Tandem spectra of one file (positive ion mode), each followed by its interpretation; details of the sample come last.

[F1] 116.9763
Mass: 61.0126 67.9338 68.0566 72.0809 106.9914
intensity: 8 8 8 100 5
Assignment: Unknown. Observed at 0.8 min.

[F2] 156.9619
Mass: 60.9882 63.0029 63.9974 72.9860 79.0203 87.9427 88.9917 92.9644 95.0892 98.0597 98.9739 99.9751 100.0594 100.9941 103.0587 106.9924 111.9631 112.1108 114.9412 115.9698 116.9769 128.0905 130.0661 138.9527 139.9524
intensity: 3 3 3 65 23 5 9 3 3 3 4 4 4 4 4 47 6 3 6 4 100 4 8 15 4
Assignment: Not annotated. Observed at 0.9 min.

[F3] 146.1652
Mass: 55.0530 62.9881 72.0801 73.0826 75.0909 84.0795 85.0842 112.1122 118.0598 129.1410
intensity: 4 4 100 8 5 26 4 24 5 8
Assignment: [M+H]+ of spermidine (C7H19N3); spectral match. N(CCCN)CCCCN A positional isomer or stereoisomer could give the same spectrum. Observed at 1.0 min.
Peaks: 72.0801 C4H10N+ (piece *CCCCN) | 75.0909 C3H11N2+ (loss of C4H9N)

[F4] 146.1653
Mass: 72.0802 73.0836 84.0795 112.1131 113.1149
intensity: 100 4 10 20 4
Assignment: [M+H]+, C7H19N3, NCCCCNCCCN, spermidine [level 2]. (Organonitrogen compounds). Observed at 1.0 min.
Peaks: 72.0802 C4H10N+ (piece *CCCCN)

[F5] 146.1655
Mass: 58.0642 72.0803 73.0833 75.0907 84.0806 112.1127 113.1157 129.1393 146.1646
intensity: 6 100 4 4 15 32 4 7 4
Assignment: spermidine, C7H19N3, [M+H]+, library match (level 2). SMILES NCCCCNCCCN. Observed at 1.0 min.
Peaks: 58.0642 C3H8N+ (loss of C4H12N2) | 72.0803 C4H10N+ (piece *CCCCN) | 129.1393 C7H17N2+ (loss of NH3) | 146.1646 precursor

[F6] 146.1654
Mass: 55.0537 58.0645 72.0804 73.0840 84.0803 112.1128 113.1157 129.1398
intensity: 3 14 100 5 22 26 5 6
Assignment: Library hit: spermidine; C7H19N3; [M+H]+; C(CN)CNCCCCN. Observed at 1.0 min.
Peaks: 55.0537 C4H7+ (loss of C3H13N3) | 58.0645 C3H8N+ (loss of C4H12N2) | 72.0804 C4H10N+ (piece *CCCCN)

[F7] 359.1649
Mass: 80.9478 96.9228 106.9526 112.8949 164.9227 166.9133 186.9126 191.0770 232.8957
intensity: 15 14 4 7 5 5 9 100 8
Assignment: No annotation. Observed at 1.1 min.

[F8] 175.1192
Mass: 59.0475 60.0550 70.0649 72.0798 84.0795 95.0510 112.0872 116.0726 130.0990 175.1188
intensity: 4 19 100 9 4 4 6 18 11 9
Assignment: C6H14N4O2, seen as [M+H]+. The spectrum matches Arginine, NC(CCCNC(=N)N)C(=O)O (MSI level 2). Class: Organic acids and derivatives > Carboxylic acids and derivatives. Observed at 1.1 min.
Peaks: 70.0649 C4H8N+ | 112.0872 C5H10N3+ (loss of CH5NO2) | 175.1188 precursor

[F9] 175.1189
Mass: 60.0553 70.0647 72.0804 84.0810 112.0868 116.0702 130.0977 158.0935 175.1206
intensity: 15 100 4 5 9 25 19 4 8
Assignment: C6H14N4O2, seen as [M+H]+. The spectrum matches Arginine, NC(CCCNC(=N)N)C(=O)O (MSI level 2). Stereochemistry is not determined. Observed at 1.2 min.
Peaks: 70.0647 C4H8N+ | 72.0804 C4H10N+ | 112.0868 C5H10N3+ (loss of CH5NO2) | 116.0702 C5H10NO2+ (piece *CCCC(N)C(=O)O) | 130.0977 C5H12N3O+ (loss of CH3NO) | 158.0935 C6H12N3O2+ (loss of NH3) | 175.1206 precursor

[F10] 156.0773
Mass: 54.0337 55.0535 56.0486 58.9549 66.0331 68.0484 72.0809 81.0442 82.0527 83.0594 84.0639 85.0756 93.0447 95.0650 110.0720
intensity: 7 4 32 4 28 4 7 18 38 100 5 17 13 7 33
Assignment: [M+H]+, C6H9N3O2, NC(Cc1c[nH]cn1)C(=O)O, histidine [level 2]. Class: Organic acids and derivatives > Carboxylic acids and derivatives. Observed at 1.2 min.
Peaks: 54.0337 C3H4N+ | 56.0486 C3H6N+ | 66.0331 C4H4N+ (loss of C2H6N2O2) | 81.0442 C4H5N2+ (piece *Cc1c[nH]cn1) | 93.0447 C5H5N2+ (loss of CH5NO2) | 110.0720 C5H8N3+ histidine immonium

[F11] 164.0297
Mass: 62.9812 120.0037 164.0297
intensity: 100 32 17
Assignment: Unassigned. Observed at 1.2 min.

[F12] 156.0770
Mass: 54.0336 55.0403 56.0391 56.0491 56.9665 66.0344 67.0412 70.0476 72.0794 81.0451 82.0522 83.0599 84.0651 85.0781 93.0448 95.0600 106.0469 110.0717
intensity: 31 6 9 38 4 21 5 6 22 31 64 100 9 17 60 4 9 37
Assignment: [M+H]+, C6H9N3O2, NC(Cc1c[nH]cn1)C(=O)O, histidine [level 2] Isomers are not excluded. Class: Organic acids and derivatives > Carboxylic acids and derivatives. Observed at 1.2 min.
Peaks: 54.0336 C3H4N+ | 56.0491 C3H6N+ | 66.0344 C4H4N+ (loss of C2H6N2O2) | 81.0451 C4H5N2+ (piece *Cc1c[nH]cn1) | 83.0599 C4H7N2+ (piece *Cc1c[nH]cn1) | 93.0448 C5H5N2+ (loss of CH5NO2) | 95.0600 C5H7N2+ (loss of CH3NO2) | 110.0717 C5H8N3+ histidine immonium

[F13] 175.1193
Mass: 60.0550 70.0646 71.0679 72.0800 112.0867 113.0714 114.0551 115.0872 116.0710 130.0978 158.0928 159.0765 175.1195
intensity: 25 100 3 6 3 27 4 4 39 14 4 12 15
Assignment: C6H14N4O2, seen as [M+H]+. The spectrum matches Arginine, N=C(N)NCCCC(N)C(=O)O (MSI level 2). Class: Organic acids and derivatives > Carboxylic acids and derivatives. Observed at 1.2 min.
Peaks: 70.0646 C4H8N+ | 72.0800 C4H10N+ | 112.0867 C5H10N3+ (loss of CH5NO2) | 116.0710 C5H10NO2+ (piece *CCCC(N)C(=O)O) | 130.0978 C5H12N3O+ (loss of CH3NO) | 158.0928 C6H12N3O2+ (loss of NH3) | 175.1195 precursor

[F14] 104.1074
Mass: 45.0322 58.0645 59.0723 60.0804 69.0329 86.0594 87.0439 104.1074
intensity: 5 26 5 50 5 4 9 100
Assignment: [M]+ of C5H14NO: Choline, C[N+](C)(C)CCO. Class: Organonitrogen compounds. Estimated probability 0.93. Observed at 1.2 min.
Chance of each structure for C5H14NO [M]+: Choline, C[N+](C)(C)CCO: 0.93 | not listed: 0.07
Peaks: 58.0645 C3H8N+ dimethyliminium | 60.0804 C3H10N+ protonated trimethylamine | 104.1074 precursor

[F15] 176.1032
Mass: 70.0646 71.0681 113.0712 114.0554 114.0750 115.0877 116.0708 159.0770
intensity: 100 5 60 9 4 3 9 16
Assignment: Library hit: Citrulline; C6H13N3O3; [M+H]+; NC(=O)NCCCC(N)C(=O)O. Observed at 1.2 min.
Peaks: 70.0646 C4H8N+ | 113.0712 C5H9N2O+ (loss of CH5NO2) | 114.0554 C5H8NO2+ (loss of CH6N2O) | 116.0708 C5H10NO2+ (piece *CCCC(N)C(=O)O) | 159.0770 C6H11N2O3+ (loss of NH3)

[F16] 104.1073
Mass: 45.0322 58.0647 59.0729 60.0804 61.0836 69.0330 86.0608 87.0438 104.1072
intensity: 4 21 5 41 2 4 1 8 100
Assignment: [M]+ of C5H14NO: Choline, C[N+](C)(C)CCO. Class: Organonitrogen compounds. Estimated probability 0.91. Observed at 1.2 min.
Chance of each structure for C5H14NO [M]+: Choline, C[N+](C)(C)CCO: 0.91 | not listed: 0.09
Peaks: 58.0647 C3H8N+ dimethyliminium | 60.0804 C3H10N+ protonated trimethylamine | 104.1072 precursor

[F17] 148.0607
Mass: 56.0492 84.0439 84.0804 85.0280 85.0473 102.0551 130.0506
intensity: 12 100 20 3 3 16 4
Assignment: Level 2: glutamic acid | C5H9NO4 | [M+H]+ | NC(CCC(=O)O)C(=O)O. Belongs to Carboxylic acids and derivatives. Observed at 1.2 min.
Peaks: 56.0492 C3H6N+ (loss of C2H4O4) | 84.0439 C4H6NO+ (loss of CH2O2 + H2O) | 85.0280 C4H5O2+ (loss of CH5NO2) | 102.0551 C4H8NO2+ (loss of CH2O2) | 130.0506 C5H8NO3+ (loss of H2O)

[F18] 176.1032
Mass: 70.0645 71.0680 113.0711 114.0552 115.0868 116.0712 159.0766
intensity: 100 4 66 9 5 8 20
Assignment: Putatively Citrulline (C6H13N3O3, [M+H]+): NC(=O)NCCCC(N)C(=O)O Isomers are not excluded. Compound class: Carboxylic acids and derivatives. Observed at 1.2 min.
Peaks: 70.0645 C4H8N+ | 113.0711 C5H9N2O+ (loss of CH5NO2) | 114.0552 C5H8NO2+ (loss of CH6N2O) | 115.0868 C5H11N2O+ (loss of CH3NO2) | 116.0712 C5H10NO2+ (piece *CCCC(N)C(=O)O) | 159.0766 C6H11N2O3+ (loss of NH3)

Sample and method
Species: Pseudomonas aeruginosa
MS platform: timsTOF Pro
Study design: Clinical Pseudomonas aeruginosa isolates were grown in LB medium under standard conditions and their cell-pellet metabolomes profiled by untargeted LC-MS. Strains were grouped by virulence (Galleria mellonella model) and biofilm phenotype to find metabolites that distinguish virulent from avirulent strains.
Run details: method: reversed-phase C18 LC-MS, ESI positive, timsTOF Pro; extract: methanol; material: bacterial cell pellet; time: grown to OD600 about 2; strain: isolate ESP058; medium: LB medium
Data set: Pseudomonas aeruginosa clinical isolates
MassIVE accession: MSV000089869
